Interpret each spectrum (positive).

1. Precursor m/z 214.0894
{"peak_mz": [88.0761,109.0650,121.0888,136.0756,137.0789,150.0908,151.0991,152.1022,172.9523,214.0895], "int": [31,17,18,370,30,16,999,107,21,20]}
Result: Ion C10H16NO2S+, likely [M+H]+ of C10H15NO2S; structure open. Class: Pyridines and derivatives. (p = 0.97). Eluted at 0.7 min.
Peak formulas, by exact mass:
- 136.0756 C8H10NO+ (C2H6OS lost)
- 151.0991 C9H13NO+•
- 214.0895 C10H16NO2S+ precursor
Chance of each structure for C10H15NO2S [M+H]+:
- 4-methoxy-3,5-dimethyl-2-(methylsulfinylmethyl)pyridine, COc1c(C)cnc(CS(C)=O)c1C: 15%
- something else: 85%

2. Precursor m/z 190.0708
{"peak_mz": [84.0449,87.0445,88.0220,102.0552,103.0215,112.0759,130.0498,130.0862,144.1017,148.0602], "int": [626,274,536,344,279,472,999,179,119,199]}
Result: Ion C7H12NO5+, likely [M+H]+ of C7H11NO5; structure open. (p = 0.98). Eluted at 0.3 min.
Peak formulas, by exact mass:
- 84.0449 C4H6NO+
- 87.0445 C4H7O2+
- 102.0552 C4H8NO2+ (C3H4O3 lost)
- 112.0759 C6H10NO+ (CH2O4 lost)
- 130.0498 C5H8NO3+ (C2H4O2 lost)
- 148.0602 C5H10NO4+ (C2H2O lost)
Chance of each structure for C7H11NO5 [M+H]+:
- N-acetyl-dl-glutamic acid, CC(=O)NC(CCC(=O)O)C(=O)O: 28%
- something else: 72%

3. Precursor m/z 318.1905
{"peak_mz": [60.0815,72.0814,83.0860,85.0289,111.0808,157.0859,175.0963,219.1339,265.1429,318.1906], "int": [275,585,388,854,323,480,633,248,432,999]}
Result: acylcarnitine; CAR 8:1;O2; C15H27NO6; [M+H]+. Eluted at 2.3 min.
Peak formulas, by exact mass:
- 60.0815 C3H10N+
- 72.0814 C4H10N+
- 83.0860 C6H11+
- 85.0289 C4H5O2+
- 111.0808 C7H11O+
- 157.0859 C8H13O3+
- 175.0963 C8H15O4+
- 318.1906 C15H28NO6+ precursor

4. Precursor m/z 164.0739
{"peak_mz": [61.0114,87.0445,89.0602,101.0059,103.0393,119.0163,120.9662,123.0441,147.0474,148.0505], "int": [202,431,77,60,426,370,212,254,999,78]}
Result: Ion formula C6H14NO2S+; adduct and structure open. Class: Carboxylic acids and derivatives. (p = 1.00). Eluted at 0.4 min.
Peak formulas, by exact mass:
- 61.0114 C2H5S+
- 87.0445 C4H7O2+ (C2H7NS lost)
- 89.0602 C4H9O2+ (C2H5NS lost)
- 101.0059 C4H5OS+ (C2H9NO lost)
- 119.0163 C4H7O2S+ (C2H7N lost)
- 147.0474 C6H11O2S+ (NH3 lost)

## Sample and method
Species: Homo sapiens
Instrument: Q Exactive
Study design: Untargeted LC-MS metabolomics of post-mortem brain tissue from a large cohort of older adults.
Material: brain tissue
Data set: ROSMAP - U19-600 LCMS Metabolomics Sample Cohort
